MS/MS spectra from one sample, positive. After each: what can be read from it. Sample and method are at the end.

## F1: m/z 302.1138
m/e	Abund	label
84.079	3
86.096	8
110.070	9	C5H8N3+
116.070	5	C5H10NO2+
120.080	6	C8H10N+
129.101	3
130.065	100	C9H8N+
131.068	13
142.067	3
146.060	3
157.134	5
159.093	3
170.060	4
188.070	8	C11H10NO2+
195.092	6	C13H11N2+
205.098	10
284.105	5
302.113	4	C15H16N3O4+ precursor
-> Ion C15H16N3O4+, likely [M+H]+ of C15H15N3O4; structure open. (p = 0.74). RT 1.9 min.

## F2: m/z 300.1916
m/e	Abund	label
84.080	14	C5H10N+
86.095	100	C5H12N+
87.099	5
98.096	9	C6H12N+
110.070	3
118.086	2
127.122	23	C7H15N2+
129.100	3
130.085	5
141.102	15	C7H13N2O+
155.118	3
183.112	37	C9H15N2O2+
184.116	4
187.107	22	C8H15N2O3+
188.108	3
254.183	3
300.192	12	C14H26N3O4+ precursor
-> The ion is C14H26N3O4+. (p = 0.99). RT 2.1 min.

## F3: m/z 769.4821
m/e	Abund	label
127.086	7	C6H11N2O+
155.082	9
169.135	6
215.139	51	C10H19N2O3+
216.142	6
227.104	4	C11H11N6+
244.130	7	C11H14N7+
272.161	15
280.121	9
304.150	5
359.160	7
385.245	100
386.248	19
712.315	4
730.329	8
748.340	7
766.352	15
767.355	9
-> The ion is C36H65N8O10+. (p = 0.99). RT 2.3 min.

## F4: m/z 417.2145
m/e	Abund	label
86.096	5	C5H12N+
104.052	3
116.070	22	C5H10NO2+
120.081	31	C8H10N+
127.086	64	C6H11N2O+
128.091	5
155.082	100	C7H11N2O2+
156.085	9
172.115	5
217.137	17
229.155	20	C11H21N2O3+
245.132	7	C19H17+
263.140	13	C17H17N3+•
274.156	20	C17H22O3+•
275.157	3
302.151	65
303.155	9
417.216	18	C21H29N4O5+ precursor
-> Ion C21H29N4O5+, likely [M+H]+ of C21H28N4O5; structure open. (p = 0.95). RT 2.4 min.
Possible structures for C21H28N4O5 [M+H]+ (probability): 0.21 NCC(=O)N1CCCC1C(=O)NC(Cc1ccccc1)C(=O)N1CCCC1C(=O)O (in silico); 0.79 other

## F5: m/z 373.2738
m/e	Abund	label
86.096	8
91.052	9
119.082	9
131.085	9	C10H11+
132.109	9
133.101	13	C10H13+
145.104	8
157.101	18	C12H13+
199.150	9
229.158	10	C16H21O+
229.202	7
239.184	24
241.190	8
255.204	9
355.262	100	C24H35O2+ loss of H2O
356.268	21
362.142	7
373.271	18	C24H37O3+ precursor
-> The ion is C24H37O3+. Likely class: Steroids and steroid derivatives. (p = 1.00). RT 3.5 min.

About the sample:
Sample origin: Enterococcus faecium
Mass spectrometer: maXis 4G
Study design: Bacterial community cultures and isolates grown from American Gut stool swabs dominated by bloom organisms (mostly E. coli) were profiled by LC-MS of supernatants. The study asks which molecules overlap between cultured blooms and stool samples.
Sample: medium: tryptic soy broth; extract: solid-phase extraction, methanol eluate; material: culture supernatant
Project: AMG Bloom Attack
Keywords: bacteria, cultures, bloom
